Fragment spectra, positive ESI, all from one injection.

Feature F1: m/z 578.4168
60.082; I=5.3 [C3H10N+]
86.097; I=24.4 [C5H12N+]
104.107; I=80.2 [C5H14NO+]
125.000; I=11.8 [C2H6O4P+]
184.073; I=100.0 [C5H15NO4P+]
560.402; I=6.1
578.414; I=56.3 [C30H61NO7P+ (precursor)]
-> Fragments are those of a lysophosphatidylcholine. Mass fits LPC 22:1, C30H60NO7P, as [M+H]+. Retention time: 216 s.

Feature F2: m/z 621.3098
57.071; I=30.5 [C4H9+]
83.050; I=7.8 [C5H7O+]
141.070; I=4.4 [C11H9+]
143.085; I=4.4 [C11H11+]
147.117; I=17.0 [C11H15+]
159.080; I=16.3 [C11H11O+]
175.015; I=7.7 [C6H8O4P+]
215.143; I=16.0 [C15H19O+]
223.051; I=100.0 [C11H12O3P+]
241.061; I=15.1
241.194; I=7.2
271.205; I=24.2 [C19H27O+]
279.114; I=43.3
297.124; I=7.6
335.175; I=34.1 [C12H33O6P2+]
397.059; I=7.8 [C17H19O7P2+]
433.153; I=7.8 [C19H31O7P2+]
453.122; I=32.6 [C21H27O7P2+]
509.184; I=58.2 [C25H35O7P2+]
565.248; I=40.3 [C29H43O7P2+]
621.309; I=64.6 [C33H51O7P2+ (precursor)]
-> Ion formula C33H51O7P2+; adduct and structure open. Likely class: Benzene and substituted derivatives. Confidence 0.98. Retention time: 298 s.

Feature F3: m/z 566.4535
60.081; I=5.4 [C3H10N+]
86.097; I=15.4 [C5H12N+]
104.107; I=100.0 [C5H14NO+]
125.000; I=7.6 [C2H6O4P+]
184.073; I=15.0 [C5H15NO4P+]
566.453; I=34.8 [C30H65NO6P+ (precursor)]
-> Ion formula C30H65NO6P+; adduct and structure open. Likely class: Glycerophospholipids. Confidence 1.00. Retention time: 373 s.

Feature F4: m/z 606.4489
60.081; I=13.0 [C3H10N+]
86.097; I=32.4 [C5H12N+]
104.107; I=96.7 [C5H14NO+]
124.999; I=14.9 [C2H6O4P+]
184.073; I=100.0 [C5H15NO4P+]
606.448; I=48.8 [C32H65NO7P+ (precursor)]
-> Lipid: LPC 24:1 (C32H64NO7P, [M+H]+). Retention time: 309 s.

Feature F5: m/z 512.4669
60.082; I=7.6 [C3H10N+]
83.990; I=5.0
85.029; I=100.0 [C4H5O2+]
89.060; I=19.6
103.970; I=4.2
133.085; I=5.5
144.814; I=4.0
198.106; I=4.3
208.901; I=4.7
208.923; I=19.1
212.014; I=4.5
512.467; I=88.2 [C31H62NO4+ (precursor)]
-> Ion formula C31H62NO4+; adduct and structure open. Likely class: Fatty Acyls. Confidence 0.99. Retention time: 399 s.

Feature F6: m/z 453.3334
101.863; I=8.1
187.036; I=100.0 [C9H8NaO3+]
206.781; I=47.7
237.168; I=7.2
245.973; I=5.8
453.332; I=92.5 [C28H46NaO3+ (precursor)]
-> Ion formula C28H46NaO3+; adduct and structure open. This ion alone may not settle the call. Confidence 0.93. Retention time: 384 s.

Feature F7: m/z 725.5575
86.097; I=14.2 [C5H12N+]
125.000; I=11.8 [C2H6O4P+]
184.073; I=100.0 [C5H15NO4P+]
-> [M+H]+ of SM 36:4;O2, C41H77N2O6P. Confidence 0.90. Retention time: 449 s.

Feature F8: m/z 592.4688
60.081; I=6.2 [C3H10N+]
86.097; I=16.8 [C5H12N+]
104.107; I=100.0 [C5H14NO+]
125.000; I=8.7 [C2H6O4P+]
184.073; I=19.1 [C5H15NO4P+]
592.469; I=41.2 [C32H67NO6P+ (precursor)]
-> [M+H]+ of LPC O-24:1, C32H66NO6P. Confidence 0.95. Retention time: 370 s.

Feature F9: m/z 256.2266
55.055; I=16.1 [C4H7+]
67.055; I=49.0 [C5H7+]
69.070; I=65.7 [C5H9+]
71.983; I=37.2
81.070; I=63.9 [C6H9+]
83.086; I=48.7 [C6H11+]
95.086; I=100.0 [C7H11+]
97.101; I=65.5 [C7H13+]
109.101; I=56.8 [C8H13+]
111.117; I=25.7 [C8H15+]
119.085; I=11.7 [C9H11+]
121.101; I=30.2 [C9H13+]
123.117; I=12.0 [C9H15+]
139.111; I=11.2 [C9H15O+]
147.116; I=14.8
188.032; I=31.3
203.179; I=60.8 [C15H23+]
206.043; I=26.8
208.763; I=14.9
212.029; I=28.0
221.189; I=34.2
228.025; I=49.9
-> Ion formula C15H30NO2+; adduct and structure open. Confidence 1.00. Retention time: 201 s.

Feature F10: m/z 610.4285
151.075; I=100.0 [C9H11O2+]
206.930; I=13.3
417.372; I=29.7 [C28H49O2+]
-> Likely formula C34H56O8 ([M+NH4]+, ion C34H60NO8+). Likely class: Prenol lipids. Confidence 0.97. Retention time: 269 s.
Ranked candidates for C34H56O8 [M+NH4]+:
  Cc1c(OC2OC(C(=O)O)C(O)C(O)C2O)cc2c(c1C)OC(C)(CCCC(C)CCCC(C)CCCC(C)C)CC2 (in silico) 18%
  Cc1cc(OC2OC(C(=O)O)C(O)C(O)C2O)c(C)c2c1OC(C)(CCCC(C)CCCC(C)CCCC(C)C)CC2 (in silico) 3%
  none of these 79%

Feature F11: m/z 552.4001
60.082; I=7.5 [C3H10N+]
86.097; I=27.9 [C5H12N+]
104.107; I=79.8 [C5H14NO+]
125.000; I=13.4 [C2H6O4P+]
184.073; I=100.0 [C5H15NO4P+]
207.030; I=7.2
552.400; I=51.0 [C28H59NO7P+ (precursor)]
-> Fragments are those of a lysophosphatidylcholine. Mass fits LPC 20:0, C28H58NO7P, as [M+H]+. Retention time: 214 s.

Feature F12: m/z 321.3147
55.055; I=12.9 [C4H7+]
57.070; I=8.1 [C4H9+]
67.055; I=11.4 [C5H7+]
69.070; I=26.0 [C5H9+]
71.086; I=9.8 [C5H11+]
81.070; I=21.3 [C6H9+]
83.086; I=23.3 [C6H11+]
85.101; I=3.4 [C6H13+]
93.070; I=3.6 [C7H9+]
95.086; I=25.6 [C7H11+]
97.101; I=24.7 [C7H13+]
107.086; I=3.5 [C8H11+]
109.101; I=15.7 [C8H13+]
111.117; I=12.1 [C8H15+]
121.101; I=8.6 [C9H13+]
123.116; I=9.2 [C9H15+]
135.116; I=9.3 [C10H15+]
149.132; I=7.0 [C11H17+]
184.889; I=2.4
207.119; I=12.1
303.303; I=18.1 [C22H39+]
321.314; I=100.0 [C22H41O+ (precursor)]
-> Ion formula C22H41O+; adduct and structure open. Likely class: Fatty Acyls. Possibly formed in the source. Confidence 1.00. Retention time: 297 s.

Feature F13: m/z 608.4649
60.082; I=5.1 [C3H10N+]
86.097; I=24.6 [C5H12N+]
87.880; I=4.3
89.060; I=5.5
104.107; I=78.2 [C5H14NO+]
125.000; I=8.0 [C2H6O4P+]
184.073; I=100.0 [C5H15NO4P+]
206.772; I=38.4
232.123; I=4.2
590.449; I=6.9
608.465; I=31.1 [C32H67NO7P+ (precursor)]
-> Lipid: LPC 24:0 (C32H66NO7P, [M+H]+). The spectrum gives chain length, not branching or attachment site. Retention time: 432 s.

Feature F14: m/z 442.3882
88.076; I=10.2 [C4H10NO+]
111.971; I=5.8
207.038; I=37.4
242.211; I=100.0 [C14H28NO2+]
270.242; I=76.1 [C16H32NO2+]
277.200; I=6.2
298.277; I=7.6
303.112; I=7.2
371.070; I=5.9
422.845; I=5.7
-> Likely formula C26H51NO4 ([M+H]+, ion C26H52NO4+). Likely class: Fatty Acyls. Confidence 0.94. Retention time: 226 s.

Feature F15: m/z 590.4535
86.097; I=43.4 [C5H12N+]
87.870; I=5.8
104.107; I=78.1 [C5H14NO+]
125.000; I=35.8 [C2H6O4P+]
147.842; I=5.6
164.128; I=5.0 [C7H18NO3+]
181.027; I=8.5 [C5H10O5P+]
184.073; I=54.5 [C5H15NO4P+]
240.100; I=6.4 [C8H19NO5P+]
590.453; I=100.0 [C32H65NO6P+ (precursor)]
-> Ion formula C32H65NO6P+; adduct and structure open. Likely class: Glycerophospholipids. Confidence 0.98. Retention time: 347 s.

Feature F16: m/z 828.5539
86.097; I=21.7 [C5H12N+]
125.000; I=12.5 [C2H6O4P+]
184.073; I=100.0 [C5H15NO4P+]
-> Fragments are those of a phosphatidylcholine. Mass fits PC 40:9, C48H78NO8P, as [M+H]+. Only the total of carbons and double bonds is known. Retention time: 406 s.

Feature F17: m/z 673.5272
86.097; I=13.5 [C5H12N+]
125.000; I=7.8 [C2H6O4P+]
184.073; I=100.0 [C5H15NO4P+]
-> SM 32:2;O2, C37H73N2O6P, [M+H]+; sphingomyelin by its class-specific fragments. Retention time: 357 s.

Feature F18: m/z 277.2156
57.071; I=6.3 [C4H9+]
179.106; I=17.0 [C11H15O2+]
235.169; I=100.0 [C15H23O2+]
277.216; I=17.4 [C18H29O2+ (precursor)]
-> Likely formula C18H28O2 ([M+H]+, ion C18H29O2+). Confidence 0.97. Retention time: 258 s.

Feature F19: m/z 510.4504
60.081; I=7.8 [C3H10N+]
85.029; I=100.0 [C4H5O2+]
315.091; I=5.2
510.452; I=85.1 [C31H60NO4+ (precursor)]
-> Ion formula C31H60NO4+; adduct and structure open. Likely class: Fatty Acyls. Confidence 0.94. Retention time: 274 s.

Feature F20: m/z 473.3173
57.071; I=11.4 [C4H9+]
59.061; I=16.3
116.053; I=5.3
172.115; I=5.9
249.067; I=39.2 [C13H14O3P+]
305.130; I=53.4 [C17H22O3P+]
361.192; I=100.0 [C21H30O3P+]
417.254; I=39.3 [C25H38O3P+]
473.315; I=27.1 [C29H46O3P+ (precursor)]
-> Likely formula C29H45O3P ([M+H]+, ion C29H46O3P+). Likely class: Benzene and substituted derivatives. Confidence 0.90. Retention time: 233 s.
Ranked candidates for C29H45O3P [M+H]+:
  CC(C)(C)c1ccc(OP(C)(=O)Oc2ccc(C(C)(C)C)cc2C(C)(C)C)c(C(C)(C)C)c1 25%
  bis(2,4-ditert-butylphenyl) methyl phosphite, COP(Oc1ccc(C(C)(C)C)cc1C(C)(C)C)Oc1ccc(C(C)(C)C)cc1C(C)(C)C 14%
  Cc1cc(C(C)(C)C)c(OP(O)Oc2ccc(C(C)(C)C)cc2C(C)(C)C)c(C(C)(C)C)c1 11%
  none of these 50%

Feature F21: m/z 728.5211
86.097; I=19.2 [C5H12N+]
125.000; I=5.0 [C2H6O4P+]
184.073; I=100.0 [C5H15NO4P+]
728.518; I=10.9 [C40H75NO8P+ (precursor)]
-> PC 32:3, C40H74NO8P, [M+H]+; phosphatidylcholine by its class-specific fragments. Retention time: 422 s.

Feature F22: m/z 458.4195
57.071; I=4.6 [C4H9+]
59.050; I=3.9 [C3H7O+]
71.086; I=5.5 [C5H11+]
81.071; I=4.9 [C6H9+]
85.101; I=3.4 [C6H13+]
98.097; I=22.9 [C6H12N+]
114.091; I=4.3 [C6H12NO+]
116.107; I=6.7 [C6H14NO+]
156.138; I=21.6 [C9H18NO+]
174.149; I=61.8 [C9H20NO2+]
206.896; I=5.1
325.309; I=26.5 [C21H41O2+]
458.419; I=100.0 [C27H56NO4+ (precursor)]
-> Likely formula C27H55NO4 ([M+H]+, ion C27H56NO4+). Likely class: Fatty Acyls. Confidence 0.90. Retention time: 223 s.
Ranked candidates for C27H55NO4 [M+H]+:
  CCCCCCCCCCCCCCCCCC(=O)OC(C)CN(CC(C)O)CC(C)O (in silico) 10%
  none of these 90%

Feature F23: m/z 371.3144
55.055; I=6.2 [C4H7+]
57.070; I=7.8 [C4H9+ (*CCCC)]
71.086; I=21.5 [C5H11+]
83.050; I=13.6 [C5H7O+]
89.060; I=6.9
101.060; I=60.8 [C5H9O2+]
111.044; I=48.8 [C6H7O2+]
129.055; I=84.6 [C6H9O3+]
147.065; I=100.0 [C6H11O4+]
-> [M+H]+, C22H42O4, CCCCC(CC)COC(=O)CCCCC(=O)OCC(CC)CCCC, Di(2-ethylhexyl) adipate [level 2]. Belongs to Fatty Acyls. Retention time: 215 s.

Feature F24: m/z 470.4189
70.066; I=12.4 [C4H8N+]
88.076; I=58.0 [C4H10NO+]
206.852; I=14.5
227.200; I=98.5 [C14H27O2+]
270.242; I=49.6 [C16H32NO2+]
288.252; I=10.7 [C16H34NO3+]
470.419; I=100.0 [C28H56NO4+ (precursor)]
-> Ion formula C28H56NO4+; adduct and structure open. Likely class: Fatty Acyls. Confidence 1.00. Retention time: 205 s.

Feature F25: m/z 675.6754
55.055; I=5.1 [C4H7+]
57.071; I=5.3 [C4H9+]
69.070; I=12.5 [C5H9+]
71.086; I=4.9 [C5H11+]
81.070; I=7.6 [C6H9+]
83.086; I=13.1 [C6H11+]
95.086; I=9.5 [C7H11+]
97.101; I=11.5 [C7H13+]
109.101; I=6.2 [C8H13+]
111.117; I=5.0 [C8H15+]
114.091; I=4.2 [C6H12NO+]
121.101; I=5.1 [C9H13+]
135.117; I=6.1 [C10H15+]
149.133; I=4.2 [C11H17+]
207.230; I=4.1
303.303; I=7.0
321.315; I=11.0 [C22H41O+]
338.341; I=100.0 [C22H44NO+]
-> Ion formula C44H87N2O2+; adduct and structure open. Likely class: Fatty Acyls. Confidence 0.99. Retention time: 296 s.

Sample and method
Species: Homo sapiens
MS platform: Q-Exactive HF
Time: after training
Treatment: after mindfulness training
Dataset: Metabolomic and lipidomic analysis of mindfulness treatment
